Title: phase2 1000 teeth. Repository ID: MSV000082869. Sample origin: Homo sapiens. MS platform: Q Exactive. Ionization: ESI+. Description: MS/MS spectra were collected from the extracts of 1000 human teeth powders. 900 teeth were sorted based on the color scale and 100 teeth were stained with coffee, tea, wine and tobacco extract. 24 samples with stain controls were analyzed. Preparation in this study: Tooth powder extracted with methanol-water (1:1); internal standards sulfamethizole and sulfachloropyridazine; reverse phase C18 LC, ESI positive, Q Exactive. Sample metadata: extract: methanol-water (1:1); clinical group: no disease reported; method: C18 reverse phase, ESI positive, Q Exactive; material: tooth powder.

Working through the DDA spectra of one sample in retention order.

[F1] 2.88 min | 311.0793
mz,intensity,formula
311.0795,100,precursor
156.0764,61,C6H10N3O2+ from *Nc1cc(OC)nc(OC)n1
156.0109,53,C6H6NO2S+ from *S(=O)(=O)c1ccc(N)cc1
108.0441,27,C6H6NO+
245.1026,19,C12H13N4O2+ (loss of H2O2S)
218.0225,11,C6H8N3O4S+ from *S(=O)(=O)Nc1cc(OC)nc(OC)n1
113.0593,5,
155.0685,4,
92.0492,4,C6H6N+ from *c1ccc(N)cc1
230.0790,3,
Annotation: Sulfadimethoxine, C12H14N4O4S, [M+H]+, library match (level 2). SMILES COc1cc(NS(=O)(=O)c2ccc(N)cc2)nc(OC)n1

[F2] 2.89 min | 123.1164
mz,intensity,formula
81.0699,100,C6H9+ (loss of C3H6)
123.1165,82,precursor
95.0853,19,C7H11+ (loss of C2H4)
79.0542,16,C6H7+ (loss of C3H8)
Annotation: The ion is C9H15+. (p = 1.00)

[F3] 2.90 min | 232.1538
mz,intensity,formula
144.1379,100,C8H18NO+ (loss of C3H4O3)
188.1275,75,C9H18NO3+ (loss of C2H4O)
127.1114,74,C8H15O+
99.1166,40,C7H15+
106.0496,39,C3H8NO3+
88.0391,32,C3H6NO2+
126.1274,13,C8H16N+
170.1171,12,C9H16NO2+ (loss of C2H6O2)
232.1537,11,precursor
109.1009,9,C8H13+
Annotation: The ion is C11H22NO4+. (p = 1.00)

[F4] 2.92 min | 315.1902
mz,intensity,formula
253.1538,100,C13H21N2O3+ (loss of C2H6O2)
86.0235,22,C3H4NO2+
125.1320,18,C9H17+
210.1482,15,C12H20NO2+
113.0593,15,C6H9O2+
83.0854,13,C6H11+
227.1747,10,C12H23N2O2+ (loss of C3H4O3)
253.1892,6,
168.1378,6,C10H18NO+
271.1640,6,C13H23N2O4+ (loss of C2H4O)
Annotation: Ion C15H27N2O5+, likely [M+H]+ of C15H26N2O5; structure open. (p = 0.98)

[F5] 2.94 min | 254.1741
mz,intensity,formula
236.1639,100,C14H22NO2+ (loss of H2O)
208.1691,43,C13H22NO+ (loss of CH2O2)
254.1745,42,precursor
98.0598,16,C5H8NO+
86.0235,11,C3H4NO2+
Annotation: Ion C14H24NO3+, likely [M+H]+ of C14H23NO3; structure open. (p = 0.90).
Structure candidates for C14H23NO3 [M+H]+, most likely first: CC1(C(=O)O)CCC(C(=O)N2CCCC2)C1(C)C 7%; Myxofacycline B, CCCCCCCc1cc(CCCC(=O)O)no1 6%; O=C(O)CCCC(=O)N1CCCC2CCCCC21 4%; CC(C)C1CC(C2CC(C(C)C)C(=O)O2)NC1=O 3%; none of these 80%

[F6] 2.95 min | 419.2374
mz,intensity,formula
357.2009,100,C17H29N2O6+ (loss of C2H6O2)
113.0593,65,C6H9O2+
140.1428,35,C9H18N+
140.1065,34,C8H14NO+
183.1486,26,C10H19N2O+
101.0594,23,C5H9O2+
228.1587,20,C12H22NO3+
88.0391,14,C3H6NO2+
224.1638,13,C13H22NO2+
98.0961,12,C6H12N+
Annotation: Ion formula probably C19H35N2O8+. (p = 0.60)

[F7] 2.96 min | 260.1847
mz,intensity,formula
198.1482,100,C11H20NO2+ (loss of C2H6O2)
137.1321,75,C10H17+
140.1065,50,C8H14NO+
97.1009,42,C7H13+
155.1426,22,C10H19O+
95.0853,13,C7H11+
98.0961,12,C6H12N+
113.0594,9,C6H9O2+
81.0698,8,C6H9+
228.1782,7,
Annotation: The ion is C13H26NO4+. (p = 0.99)

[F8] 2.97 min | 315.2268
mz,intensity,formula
253.1901,100,C14H25N2O2+ (loss of C2H6O2)
315.2270,19,precursor
113.0593,13,C6H9O2+
227.2112,8,C13H27N2O+ (loss of C3H4O3)
185.1642,6,C10H21N2O+
297.2159,5,C16H29N2O3+ (loss of H2O)
98.0597,5,C5H8NO+
210.1846,5,C13H24NO+
Annotation: Ion C16H31N2O4+, likely [M+H]+ of C16H30N2O4; structure open. (p = 0.91)

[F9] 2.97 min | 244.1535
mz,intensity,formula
109.1009,100,C8H13+
180.1013,85,C10H14NO2+ (loss of C2H8O2)
182.1170,84,C10H16NO2+ (loss of C2H6O2)
137.0957,72,C9H13O+
184.1327,66,C10H18NO2+ (loss of C2H4O2)
102.0547,64,C4H8NO2+
121.1008,62,C9H13+
138.1273,61,C9H16N+
156.1015,57,C8H14NO2+ (loss of C4H8O2)
156.1378,55,C9H18NO+ (loss of C3H4O3)
Annotation: The ion is C12H22NO4+. (p = 0.99)

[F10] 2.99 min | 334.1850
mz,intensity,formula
227.1273,100,C12H19O4+
255.1219,91,C13H19O5+ (loss of C2H9NO2)
195.1010,46,
299.1476,37,C15H23O6+ (loss of H2O + NH3)
167.1062,36,C10H15O2+
138.1273,28,
200.1276,26,C10H18NO3+
140.1066,22,
121.1008,22,C9H13+
156.1380,21,C9H18NO+
Annotation: The ion is C15H28NO7+. (p = 0.99)

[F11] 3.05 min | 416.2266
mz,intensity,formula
282.2051,100,C16H28NO3+
264.1948,27,C16H26NO2+
308.1841,22,C17H26NO4+
262.1792,20,C16H24NO2+
310.1997,14,C17H28NO4+
140.1065,12,C8H14NO+
206.1533,12,C13H20NO+
97.1009,12,C7H13+
113.0593,8,C6H9O2+
342.2458,8,
Annotation: Ion formula probably C20H34NO8+. (p = 0.84)

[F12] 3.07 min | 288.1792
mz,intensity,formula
271.1530,100,C14H23O5+ (loss of NH3)
225.1479,89,C13H21O3+ (loss of CH5NO2)
151.1113,31,C10H15O+
123.1164,28,C9H15+
109.1008,23,C8H13+
253.1426,20,C14H21O4+ (loss of H2O + NH3)
182.1534,11,C11H20NO+
208.1326,10,C12H18NO2+ (loss of C2H8O3)
213.1591,9,
131.0334,7,C5H7O4+
Annotation: The ion is C14H26NO5+. (p = 1.00)

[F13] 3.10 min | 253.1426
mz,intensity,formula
253.1425,100,precursor
109.1008,48,C8H13+
83.0854,30,C6H11+
151.1112,30,C10H15O+
123.1163,18,C9H15+
157.0491,14,C7H9O4+ (loss of C7H12)
133.1006,13,C10H13+
197.0801,8,C10H13O4+ (loss of C4H8)
131.0334,7,C5H7O4+
171.0646,6,C8H11O4+ (loss of C6H10)
Annotation: The ion is C14H21O4+. (p = 0.99)

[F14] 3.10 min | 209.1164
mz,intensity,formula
135.0796,100,C9H11O+ (loss of C3H6O2)
107.0485,15,C7H7O+
209.1161,12,precursor
Annotation: The ion is C12H17O3+. (p = 0.99)

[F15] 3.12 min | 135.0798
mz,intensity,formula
135.0800,100,precursor
107.0488,90,C7H7O+ (loss of C2H4)
95.0489,12,C6H7O+ (loss of C3H4)
Annotation: The ion is C9H11O+. (p = 1.00)

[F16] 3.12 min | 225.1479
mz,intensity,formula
123.1164,100,C9H15+
151.1114,79,C10H15O+ (loss of C3H6O2)
109.1009,57,C8H13+
225.1478,46,precursor
81.0698,20,C6H9+
123.0801,19,C8H11O+
113.0594,17,C6H9O2+
107.0852,13,C8H11+
109.0645,13,C7H9O+
207.1375,10,C13H19O2+ (loss of H2O)
Annotation: The ion is C13H21O3+. (p = 1.00)

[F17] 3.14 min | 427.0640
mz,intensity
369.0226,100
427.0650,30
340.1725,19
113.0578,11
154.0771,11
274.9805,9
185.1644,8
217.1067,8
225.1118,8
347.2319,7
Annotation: Unknown.

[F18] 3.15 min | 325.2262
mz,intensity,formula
86.0963,100,C5H12N+
91.0540,59,C7H7+ benzyl/tropylium
325.2263,52,precursor
233.1642,45,C14H21N2O+ (loss of C7H8)
84.0807,14,C5H10N+
Annotation: Putatively Denatonium (C21H29N2O, [M]+): CC[N+](CC)(CC(=O)Nc1c(C)cccc1C)Cc1ccccc1

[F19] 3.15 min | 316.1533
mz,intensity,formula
168.1379,100,C10H18NO+
149.0230,58,C8H5O3+
151.1114,44,C10H15O+
298.1416,19,
316.1524,19,precursor
125.0958,9,C8H13O+
123.1165,7,C9H15+
109.0645,5,C7H9O+
298.1721,4,
98.0598,4,C5H8NO+
Annotation: Ion C18H22NO4+, likely [M+H]+ of C18H21NO4; structure open. (p = 0.74)

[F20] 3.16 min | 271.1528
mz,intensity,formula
123.1164,100,C9H15+
151.1113,80,C10H15O+
225.1479,74,C13H21O3+ (loss of CH2O2)
271.1529,61,precursor
109.1009,59,C8H13+
253.1425,54,C14H21O4+ (loss of H2O)
131.0334,32,C5H7O4+
81.0698,15,C6H9+
169.1218,14,C10H17O2+
107.0852,13,C8H11+
Annotation: The ion is C14H23O5+. (p = 0.99)

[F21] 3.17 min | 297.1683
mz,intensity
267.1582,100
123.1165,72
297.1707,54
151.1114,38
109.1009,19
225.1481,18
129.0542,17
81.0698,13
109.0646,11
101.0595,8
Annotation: Not annotated.

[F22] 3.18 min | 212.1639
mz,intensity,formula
95.0853,100,C7H11+
212.1639,74,precursor
151.1477,43,C11H19+ (loss of CH3NO2)
109.1009,39,C8H13+
81.0698,26,C6H9+
113.0957,13,C7H13O+ (loss of C5H9NO)
194.1534,13,C12H20NO+ (loss of H2O)
111.1165,9,C8H15+
97.1009,7,C7H13+
99.0802,4,C6H11O+
Annotation: The ion is C12H22NO2+. (p = 1.00)

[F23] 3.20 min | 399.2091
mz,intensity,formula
399.2088,100,precursor
339.1880,32,C15H28N2NaO5+ (loss of C2H4O2)
313.1718,16,C13H26N2NaO5+ (loss of C4H6O2)
269.1823,9,C12H26N2NaO3+
311.1923,1,C14H28N2NaO4+ (loss of C3H4O3)
Annotation: Ion C17H32N2NaO7+, likely [M+Na]+ of C17H32N2O7; structure open. (p = 0.93)

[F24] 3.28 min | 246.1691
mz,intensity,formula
156.1379,100,C9H18NO+ (loss of C3H6O3)
121.1007,91,C9H13+
210.1482,74,C12H20NO2+ (loss of 2 H2O)
228.1587,65,C12H22NO3+ (loss of H2O)
139.1112,32,C9H15O+
102.0546,31,C4H8NO2+
182.1169,29,C10H16NO2+ (loss of C2H8O2)
138.1272,27,C9H16N+
90.0547,27,C3H8NO2+
184.1326,24,C10H18NO2+ (loss of C2H6O2)
Annotation: The ion is C12H24NO4+. (p = 0.99)

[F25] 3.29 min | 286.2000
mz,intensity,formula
224.1638,100,C13H22NO2+ (loss of C2H6O2)
140.1428,94,C9H18N+
206.1533,39,C13H20NO+ (loss of C2H8O3)
140.1066,29,C8H14NO+
112.1117,27,C7H14N+
182.1533,26,C11H20NO+
100.0753,18,C5H10NO+
97.1009,16,C7H13+
107.0851,15,C8H11+
98.0961,14,C6H12N+
Annotation: The ion is C15H28NO4+. (p = 0.99)

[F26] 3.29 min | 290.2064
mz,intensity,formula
273.1799,100,C13H25N2O4+ (loss of NH3)
168.1378,66,C10H18NO+
211.1435,14,C11H19N2O2+ (loss of C2H9NO2)
229.1903,12,C12H25N2O2+ (loss of CH3NO2)
255.1697,10,C13H23N2O3+ (loss of H2O + NH3)
98.0961,7,C6H12N+
185.1642,7,C10H21N2O+
112.0753,6,C6H10NO+
183.1487,5,C10H19N2O+
229.1551,4,
Annotation: The ion is C13H28N3O4+. (p = 0.97)

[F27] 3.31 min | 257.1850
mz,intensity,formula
168.1378,100,C10H18NO+ (loss of C3H7NO2)
112.0753,20,C6H10NO+
98.0961,17,C6H12N+
102.0546,16,C4H8NO2+
211.1434,11,C11H19N2O2+ (loss of C2H6O)
126.0909,10,C7H12NO+
112.1116,9,C7H14N+
126.1273,8,C8H16N+
183.1486,8,C10H19N2O+ (loss of C3H6O2)
257.1857,7,precursor
Annotation: Ion C13H25N2O3+, likely [M+H]+ of C13H24N2O3; structure open. (p = 0.91)

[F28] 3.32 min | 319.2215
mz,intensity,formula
168.1378,100,C10H18NO+
257.1850,44,C13H25N2O3+ (loss of C2H6O2)
211.1434,25,
273.1798,25,C13H25N2O4+ (loss of C2H6O)
98.0961,17,C6H12N+
112.0753,12,C6H10NO+
185.1642,10,C10H21N2O+
126.0909,8,C7H12NO+
102.0546,7,C4H8NO2+
126.1272,6,C8H16N+
Annotation: Ion C15H31N2O5+, likely [M+H]+ of C15H30N2O5; structure open. (p = 0.95)

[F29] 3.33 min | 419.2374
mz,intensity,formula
129.0540,100,C6H9O3+
255.1691,45,C13H23N2O3+
168.1376,23,C10H18NO+
273.1794,17,C13H25N2O4+
88.0390,10,C3H6NO2+
317.2055,8,C15H29N2O5+
229.1899,4,C12H25N2O2+
Annotation: Ion C19H35N2O8+, likely [M+H]+ of C19H34N2O8; structure open. (p = 0.97)

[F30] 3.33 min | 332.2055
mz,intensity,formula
297.1683,100,C16H25O5+ (loss of H2O + NH3)
267.1581,20,C15H23O4+ (loss of CH7NO2)
123.1164,15,C9H15+
151.1113,12,C10H15O+
225.1479,9,C13H21O3+
109.1009,6,C8H13+
113.0593,6,C6H9O2+
Annotation: The ion is C16H30NO6+. (p = 1.00)
